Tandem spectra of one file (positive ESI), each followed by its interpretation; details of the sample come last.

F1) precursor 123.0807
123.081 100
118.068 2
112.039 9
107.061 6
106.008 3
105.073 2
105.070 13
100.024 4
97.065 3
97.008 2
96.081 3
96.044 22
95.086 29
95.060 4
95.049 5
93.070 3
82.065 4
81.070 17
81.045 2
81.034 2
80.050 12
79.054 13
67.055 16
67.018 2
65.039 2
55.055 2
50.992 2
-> The ion is C8H11O+. RT = 1.2 min.
Annotated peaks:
- 55.055 C4H7+ loss of C4H4O
- 65.039 C5H5+ loss of C3H6O
- 67.018 C4H3O+ loss of C4H8
- 67.055 C5H7+ loss of C3H4O
- 79.054 C6H7+ loss of C2H4O
- 81.034 C5H5O+ loss of C3H6
- 81.070 C6H9+ loss of C2H2O
- 93.070 C7H9+ loss of CH2O
- 95.049 C6H7O+ loss of C2H4
- 95.086 C7H11+ loss of CO
- 97.065 C6H9O+ loss of C2H2
- 105.070 C8H9+ loss of H2O
- 123.081 precursor

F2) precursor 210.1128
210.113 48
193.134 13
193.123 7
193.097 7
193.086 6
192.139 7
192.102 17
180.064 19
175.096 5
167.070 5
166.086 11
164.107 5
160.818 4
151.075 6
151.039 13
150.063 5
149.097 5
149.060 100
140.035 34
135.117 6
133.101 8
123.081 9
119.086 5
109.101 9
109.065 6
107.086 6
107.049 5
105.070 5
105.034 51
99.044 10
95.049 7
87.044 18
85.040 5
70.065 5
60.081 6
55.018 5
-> Ion C11H16NO3+, likely [M+H]+ of C11H15NO3; structure open. RT = 1.3 min.
Annotated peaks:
- 55.018 C3H3O+
- 60.081 C3H10N+
- 70.065 C4H8N+
- 87.044 C4H7O2+
- 95.049 C6H7O+
- 99.044 C5H7O2+
- 105.034 C7H5O+
- 105.070 C8H9+
- 107.049 C7H7O+
- 107.086 C8H11+
- 109.065 C7H9O+
- 109.101 C8H13+
- 119.086 C9H11+ loss of C2H5NO3
- 123.081 C8H11O+ loss of C3H5NO2
- 133.101 C10H13+ loss of CH3NO3
- 135.117 C10H15+ loss of CHNO3
- 140.035 C6H6NO3+ loss of C5H10
- 149.060 C9H9O2+ loss of C2H7NO
- 149.097 C10H13O+ loss of CH3NO2
- 151.039 C8H7O3+ loss of C3H9N
- 151.075 C9H11O2+ loss of C2H5NO
- 164.107 C10H14NO+ loss of CH2O2
- 166.086 C9H12NO2+ loss of C2H4O
- 167.070 C9H11O3+ loss of C2H5N
- 192.102 C11H14NO2+ loss of H2O
- 193.086 C11H13O3+ loss of NH3
- 210.113 precursor
Candidates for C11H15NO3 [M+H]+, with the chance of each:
- N,N-bis(2-hydroxyethyl)benzamide, O=C(c1ccccc1)N(CCO)CCO: 17%
- something else: 83%

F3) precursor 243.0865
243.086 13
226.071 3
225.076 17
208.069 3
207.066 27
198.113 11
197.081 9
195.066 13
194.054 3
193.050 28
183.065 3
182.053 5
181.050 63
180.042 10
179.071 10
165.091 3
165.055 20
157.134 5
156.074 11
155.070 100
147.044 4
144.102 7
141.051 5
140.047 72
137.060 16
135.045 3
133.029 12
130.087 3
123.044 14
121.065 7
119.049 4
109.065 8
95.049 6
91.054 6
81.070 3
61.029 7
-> Ion C11H15O6+, likely [M+H]+ of C11H14O6; structure open. Class: Organooxygen compounds. RT = 1.4 min.
Annotated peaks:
- 61.029 C2H5O2+
- 91.054 C7H7+
- 95.049 C6H7O+
- 109.065 C7H9O+
- 119.049 C8H7O+
- 121.065 C8H9O+
- 123.044 C7H7O2+
- 133.029 C8H5O2+
- 137.060 C8H9O2+
- 140.047 C7H8O3+•
- 155.070 C8H11O3+ loss of C3H4O3
- 165.055 C9H9O3+ loss of C2H6O3
- 179.071 C10H11O3+ loss of CH2O2 + H2O
- 181.050 C9H9O4+ loss of C2H6O2
- 193.050 C10H9O4+ loss of CH6O2
- 195.066 C10H11O4+ loss of CH4O2
- 197.081 C10H13O4+ loss of CH2O2
- 207.066 C11H11O4+ loss of 2 H2O
- 225.076 C11H13O5+ loss of H2O
- 243.086 precursor
Candidates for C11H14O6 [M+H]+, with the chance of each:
- 2,3-dihydroxy-1-(4-hydroxy-3,5-dimethoxyphenyl)propan-1-one, COc1cc(C(=O)C(O)CO)cc(OC)c1O: 48%
- methyl 2-hydroxy-2-(4-hydroxy-3,5-dimethoxyphenyl)acetate, COC(=O)C(O)c1cc(OC)c(O)c(OC)c1: 4%
- something else: 48%

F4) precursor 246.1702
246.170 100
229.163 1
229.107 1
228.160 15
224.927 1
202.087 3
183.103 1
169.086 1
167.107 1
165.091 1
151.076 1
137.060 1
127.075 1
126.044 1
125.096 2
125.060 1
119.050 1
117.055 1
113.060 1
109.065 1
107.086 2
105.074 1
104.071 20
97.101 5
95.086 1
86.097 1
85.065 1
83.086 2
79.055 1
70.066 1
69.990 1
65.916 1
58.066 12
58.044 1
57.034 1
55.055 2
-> The ion is C12H24NO4+. RT = 1.4 min.
Annotated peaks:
- 55.055 C4H7+
- 58.066 C3H8N+
- 70.066 C4H8N+
- 79.055 C6H7+
- 83.086 C6H11+
- 85.065 C5H9O+
- 86.097 C5H12N+
- 95.086 C7H11+
- 97.101 C7H13+
- 104.071 C4H10NO2+
- 107.086 C8H11+
- 109.065 C7H9O+
- 113.060 C6H9O2+
- 117.055 C5H9O3+
- 125.060 C7H9O2+
- 125.096 C8H13O+
- 165.091 C10H13O2+ loss of C2H11NO2
- 167.107 C10H15O2+ loss of C2H9NO2
- 169.086 C9H13O3+ loss of C3H11NO
- 183.103 C10H15O3+ loss of C2H9NO
- 228.160 C12H22NO3+ loss of H2O
- 246.170 precursor

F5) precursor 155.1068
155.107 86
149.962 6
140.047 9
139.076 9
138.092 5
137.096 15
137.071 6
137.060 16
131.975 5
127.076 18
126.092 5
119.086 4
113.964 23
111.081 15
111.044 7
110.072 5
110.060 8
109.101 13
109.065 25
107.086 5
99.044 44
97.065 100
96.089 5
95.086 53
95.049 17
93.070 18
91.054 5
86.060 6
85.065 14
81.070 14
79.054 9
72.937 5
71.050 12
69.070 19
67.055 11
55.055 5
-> The ion is C9H15O2+. RT = 1.4 min.
Annotated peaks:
- 55.055 C4H7+
- 67.055 C5H7+ loss of C4H8O2
- 69.070 C5H9+ loss of C4H6O2
- 71.050 C4H7O+ loss of C5H8O
- 79.054 C6H7+ loss of C3H8O2
- 81.070 C6H9+ loss of C3H6O2
- 85.065 C5H9O+ loss of C4H6O
- 91.054 C7H7+ loss of C2H8O2
- 93.070 C7H9+ loss of C2H6O2
- 95.049 C6H7O+ loss of C3H8O
- 95.086 C7H11+ loss of C2H4O2
- 97.065 C6H9O+ loss of C3H6O
- 99.044 C5H7O2+ loss of C4H8
- 107.086 C8H11+ loss of CH4O2
- 109.065 C7H9O+ loss of C2H6O
- 109.101 C8H13+ loss of CH2O2
- 111.044 C6H7O2+ loss of C3H8
- 111.081 C7H11O+ loss of C2H4O
- 119.086 C9H11+ loss of 2 H2O
- 127.076 C7H11O2+ loss of C2H4
- 137.096 C9H13O+ loss of H2O
- 139.076 C8H11O2+ loss of CH4
- 155.107 precursor

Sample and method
Source: Homo sapiens
Acquired on: Q Exactive
Study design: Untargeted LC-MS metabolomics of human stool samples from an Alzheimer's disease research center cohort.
This injection: material: stool
Study: U19 Stanford ADRC Samples
Keywords: metabolomics, stool samples
Repository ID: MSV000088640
